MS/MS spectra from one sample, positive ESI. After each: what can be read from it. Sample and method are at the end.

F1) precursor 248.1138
220.1189	33.4 (C10H14N5O+ (CO lost)),
207.0906	16.4,
205.1223	7.2,
202.1112	10.2,
191.1311	6.5,
180.0978	10.1,
179.0925	85.2 (C8H11N4O+ (C3H3NO lost)),
165.0772	12.8 (C7H9N4O+ (C4H5NO lost)),
162.0862	11.1,
161.0820	100.0 (C8H9N4+ (C3H5NO2 lost)),
138.1038	6.6,
137.0820	51.4 (C6H9N4+ (C5H5NO2 lost)),
124.0869	33.7 (C6H10N3+ (C5H4N2O2 lost)),
120.0569	6.5,
112.0884	8.3,
110.0726	10.1,
97.0774	7.3,
95.0617	7.6
ID: Level 4: C11H13N5O2 | [M+H]+. Retention 442 s.

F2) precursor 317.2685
264.2430	10.4,
263.2371	50.2 (C18H31O+ (3 H2O lost)),
245.2294	37.0,
175.1492	9.7,
165.1288	14.5,
161.1342	33.6,
147.1182	13.0,
135.1173	9.7 (C10H15+ (C8H22O4 lost)),
133.1025	31.0,
121.1019	10.7 (C9H13+ (C9H24O4 lost)),
113.0599	100.0 (C6H9O2+),
111.1181	34.4,
109.1025	39.2,
105.0710	9.8 (C8H9+),
97.1016	82.2 (C7H13+),
95.0867	41.5,
83.0860	61.4 (C6H11+),
81.0710	39.7 (C6H9+)
ID: Composition C18H37O4+; not identified further. Another ion of the same compound would help confirm this. Retention 285 s.

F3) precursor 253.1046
213.9257	18.7,
197.1183	8.8,
195.1397	4.7,
181.0859	6.5 (C10H13O3+ (CH5NaO2 lost)),
179.0703	26.8 (C10H11O3+ (CH7NaO2 lost)),
165.0901	4.9,
141.0556	5.6 (C7H9O3+ (C4H9NaO2 lost)),
139.0760	6.3 (C8H11O2+ (C3H7NaO3 lost)),
137.0573	45.4 (C6H10NaO2+ (C5H8O3 lost)),
125.0979	15.8,
123.0417	100.0 (C5H8NaO2+ (C6H10O3 lost)),
121.0640	19.0,
113.0608	6.5 (C6H9O2+ (C5H9NaO3 lost)),
107.0865	6.1 (C8H11+ (C3H7NaO5 lost)),
99.9879	5.3,
95.0867	6.8,
90.9779	21.9,
83.0865	4.9 (C6H11+ (C5H7NaO5 lost))
ID: Composition C11H18NaO5+; not identified further. Another ion of the same compound would help confirm this. Retention 208 s.

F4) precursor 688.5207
688.5208	5.9 (precursor),
671.5054	6.0,
257.2467	6.7,
221.1412	4.1,
177.1119	18.3 (C8H17O4+),
134.0908	4.0,
133.0859	58.4 (C6H13O3+),
117.0911	9.6 (C6H13O2+),
90.0643	4.9,
89.0602	100.0 (C4H9O2+),
87.0446	8.8 (C4H7O2+),
85.1016	17.7 (C6H13+)
ID: C34H74NO12+; most likely C34H70O12 as [M+NH4]+. No structure assigned. Class: Organooxygen compounds. Retention 330 s.
Ranked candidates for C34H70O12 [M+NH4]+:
- CCCCCCCCCCCCOCCOCCOCCOCCOCCOCCOCCOCCOCCOCCOCCO (46%)
- CCCCCCCCCCOCC(C)OCC(C)OCCOCCOCCOCCOCCOCCOCCOCCOCCO (in silico) (6%)
- something else (48%)

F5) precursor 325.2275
325.2269	48.9 (precursor),
234.1677	6.9,
233.1646	40.2 (C14H21N2O+ (C7H8 lost)),
92.0589	5.2,
91.0546	56.4 (C7H7+),
87.1012	5.3,
86.0969	100.0 (C5H12N+),
84.0821	15.1
ID: Composition C21H29N2O+; not identified further. Retention 207 s.

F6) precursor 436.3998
420.3824	15.1,
419.3746	43.5 (C24H51O5+ (NH3 lost)),
397.2993	11.9,
195.1222	41.8 (C8H19O5+),
173.0442	16.5,
167.0358	12.3,
153.1144	5.2,
151.0970	24.4 (C6H15O4+),
150.0278	6.2,
149.0231	80.2,
133.0858	41.4,
110.0724	6.8,
97.1022	6.9 (C7H13+),
95.0867	11.0 (C7H11+),
89.0601	100.0,
85.1018	27.2 (C6H13+),
85.0773	12.0,
83.0866	6.3 (C6H11+)
ID: C24H54NO5+; most likely C24H50O5 as [M+NH4]+. No structure assigned. Class: Organooxygen compounds. Retention 362 s.
Ranked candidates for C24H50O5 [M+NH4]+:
- 2-[2-[2-(2-hexadecoxyethoxy)ethoxy]ethoxy]ethanol, CCCCCCCCCCCCCCCCOCCOCCOCCOCCO (45%)
- something else (55%)

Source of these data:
Listed for the study as a whole: Homo sapiens, environmental samples
Instrument: Orbitrap (Q-Exactive)
Study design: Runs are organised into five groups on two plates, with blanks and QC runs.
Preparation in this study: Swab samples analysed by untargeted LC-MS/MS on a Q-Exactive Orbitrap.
Sample metadata: material: swab
